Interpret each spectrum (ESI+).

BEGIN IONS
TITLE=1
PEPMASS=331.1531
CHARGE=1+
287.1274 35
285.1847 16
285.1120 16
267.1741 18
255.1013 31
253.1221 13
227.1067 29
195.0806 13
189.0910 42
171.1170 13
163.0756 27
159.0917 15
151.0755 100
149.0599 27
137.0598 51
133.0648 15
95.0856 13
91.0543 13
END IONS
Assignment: Ion formula C19H23O5+; adduct and structure open. (p = 1.00). Observed at 3.0 min.
Assigned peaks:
287.1274 = C17H19O4+
285.1120 = C17H17O4+
255.1013 = C16H15O3+
253.1221 = C17H17O2+
227.1067 = C15H15O2+
195.0806 = C14H11O+
189.0910 = C12H13O2+
171.1170 = C13H15+
163.0756 = C10H11O2+
151.0755 = C9H11O2+
149.0599 = C9H9O2+
137.0598 = C8H9O2+
133.0648 = C9H9O+
95.0856 = C7H11+
91.0543 = C7H7+

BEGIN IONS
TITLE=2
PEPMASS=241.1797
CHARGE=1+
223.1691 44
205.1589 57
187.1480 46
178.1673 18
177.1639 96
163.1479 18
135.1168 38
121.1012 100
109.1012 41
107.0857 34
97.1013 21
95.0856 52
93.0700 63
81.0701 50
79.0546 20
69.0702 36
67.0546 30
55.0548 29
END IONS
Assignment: Ion formula C14H25O3+; adduct and structure open. (p = 0.99). Observed at 3.0 min.
Assigned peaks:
223.1691 = C14H23O2+
205.1589 = C14H21O+
187.1480 = C14H19+
177.1639 = C13H21+
163.1479 = C12H19+
135.1168 = C10H15+
121.1012 = C9H13+
109.1012 = C8H13+
107.0857 = C8H11+
97.1013 = C7H13+
95.0856 = C7H11+
93.0700 = C7H9+
81.0701 = C6H9+
79.0546 = C6H7+
69.0702 = C5H9+
67.0546 = C5H7+
55.0548 = C4H7+

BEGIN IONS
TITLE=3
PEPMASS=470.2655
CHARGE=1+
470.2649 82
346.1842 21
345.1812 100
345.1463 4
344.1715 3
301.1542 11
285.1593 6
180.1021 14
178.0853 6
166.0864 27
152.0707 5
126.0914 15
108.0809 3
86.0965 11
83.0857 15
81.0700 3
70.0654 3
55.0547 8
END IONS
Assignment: Ion formula C26H36N3O5+; adduct and structure open. Possibly formed in the source. (p = 0.91). Observed at 3.1 min.
Assigned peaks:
470.2649 = C26H36N3O5+ (precursor)
345.1812 = C19H25N2O4+
301.1542 = C17H21N2O3+
285.1593 = C17H21N2O2+
180.1021 = C10H14NO2+
166.0864 = C9H12NO2+
152.0707 = C8H10NO2+
126.0914 = C7H12NO+
86.0965 = C5H12N+
83.0857 = C6H11+
55.0547 = C4H7+

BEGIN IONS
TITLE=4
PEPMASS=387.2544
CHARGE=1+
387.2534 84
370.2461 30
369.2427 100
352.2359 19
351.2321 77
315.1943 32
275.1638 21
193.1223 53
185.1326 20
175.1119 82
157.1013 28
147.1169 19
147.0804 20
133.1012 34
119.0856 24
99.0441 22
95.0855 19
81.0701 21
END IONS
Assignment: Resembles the [M+H-H2O]+ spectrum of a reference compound (CC(CCC(=O)O)C1CCC2C3C(=O)CC4CC(=O)CCC4(C)C3CCC12C, m/z 371.2581); the precursor differs by +O. Ion formula C24H35O4+. The scaffold is a hypothesis. Observed at 3.1 min.
Assigned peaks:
387.2534 = C24H35O4+ (precursor)
369.2427 = C24H33O3+
351.2321 = C24H31O2+
193.1223 = C12H17O2+
185.1326 = C14H17+
175.1119 = C12H15O+
157.1013 = C12H13+
147.1169 = C11H15+
147.0804 = C10H11O+
133.1012 = C10H13+
119.0856 = C9H11+

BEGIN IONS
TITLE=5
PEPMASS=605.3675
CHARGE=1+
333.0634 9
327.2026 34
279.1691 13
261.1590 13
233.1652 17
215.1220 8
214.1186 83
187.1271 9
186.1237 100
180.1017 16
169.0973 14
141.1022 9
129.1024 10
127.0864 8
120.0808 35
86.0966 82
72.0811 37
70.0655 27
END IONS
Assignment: Likely formula C30H48N6O7 ([M+H]+, ion C30H49N6O7+). (p = 0.99). Observed at 3.1 min.
Assigned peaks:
327.2026 = C15H27N4O4+
261.1590 = C15H21N2O2+
233.1652 = C14H21N2O+
214.1186 = C9H16N3O3+
186.1237 = C8H16N3O2+
180.1017 = C10H14NO2+
169.0973 = C8H13N2O2+
141.1022 = C7H13N2O+
129.1024 = C6H13N2O+
127.0864 = C6H11N2O+
120.0808 = C8H10N+
86.0966 = C5H12N+
72.0811 = C4H10N+
70.0655 = C4H8N+

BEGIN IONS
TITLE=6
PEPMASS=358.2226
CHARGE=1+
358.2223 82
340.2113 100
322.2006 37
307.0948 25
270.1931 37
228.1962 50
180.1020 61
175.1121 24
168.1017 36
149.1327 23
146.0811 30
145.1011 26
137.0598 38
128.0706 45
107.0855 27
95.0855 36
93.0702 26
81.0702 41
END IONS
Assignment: Best ion formula, uncertain: C18H32NO6+. (p = 0.87). Observed at 3.4 min.
Assigned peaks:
358.2223 = C18H32NO6+ (precursor)
340.2113 = C18H30NO5+
322.2006 = C18H28NO4+
228.1962 = C13H26NO2+
180.1020 = C10H14NO2+
175.1121 = C12H15O+
168.1017 = C9H14NO2+
149.1327 = C11H17+
146.0811 = C6H12NO3+
145.1011 = C11H13+
137.0598 = C8H9O2+
128.0706 = C6H10NO2+
107.0855 = C8H11+
95.0855 = C7H11+
93.0702 = C7H9+
81.0702 = C6H9+

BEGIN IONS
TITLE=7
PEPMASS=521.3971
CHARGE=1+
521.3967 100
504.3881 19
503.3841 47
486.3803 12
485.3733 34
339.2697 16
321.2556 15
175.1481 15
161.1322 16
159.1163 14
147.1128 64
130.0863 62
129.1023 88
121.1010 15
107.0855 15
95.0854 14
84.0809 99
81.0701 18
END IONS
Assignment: Likely formula C30H52N2O5 ([M+H]+, ion C30H53N2O5+). (p = 0.97). Observed at 3.4 min.
Assigned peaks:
521.3967 = C30H53N2O5+ (precursor)
503.3841 = C30H51N2O4+
486.3803 = C30H50N2O3+•
485.3733 = C30H49N2O3+
321.2556 = C19H33N2O2+
175.1481 = C13H19+
161.1322 = C12H17+
159.1163 = C12H15+
147.1128 = C6H15N2O2+
130.0863 = C6H12NO2+
129.1023 = C6H13N2O+
121.1010 = C9H13+
107.0855 = C8H11+
95.0854 = C7H11+
84.0809 = C5H10N+
81.0701 = C6H9+

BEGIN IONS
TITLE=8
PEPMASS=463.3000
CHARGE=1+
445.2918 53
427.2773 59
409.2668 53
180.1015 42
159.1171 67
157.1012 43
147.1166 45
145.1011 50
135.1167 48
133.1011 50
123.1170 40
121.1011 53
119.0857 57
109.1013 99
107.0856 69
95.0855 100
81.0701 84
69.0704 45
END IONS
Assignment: Best formula C27H43O4P as [M+H]+; not identified further. Observed at 3.5 min.
Assigned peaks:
159.1171 = C12H15+
157.1012 = C12H13+
147.1166 = C11H15+
145.1011 = C11H13+
135.1167 = C10H15+
133.1011 = C10H13+
123.1170 = C9H15+
121.1011 = C9H13+
119.0857 = C9H11+
109.1013 = C8H13+
107.0856 = C8H11+
95.0855 = C7H11+
81.0701 = C6H9+
69.0704 = C5H9+

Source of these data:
Source: Rattus norvegicus
MS platform: Q Exactive
Preparation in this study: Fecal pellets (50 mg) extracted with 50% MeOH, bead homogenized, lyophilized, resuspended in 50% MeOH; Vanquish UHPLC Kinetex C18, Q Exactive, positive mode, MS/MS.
Material: feces
Title: ONR RatStudy
Repository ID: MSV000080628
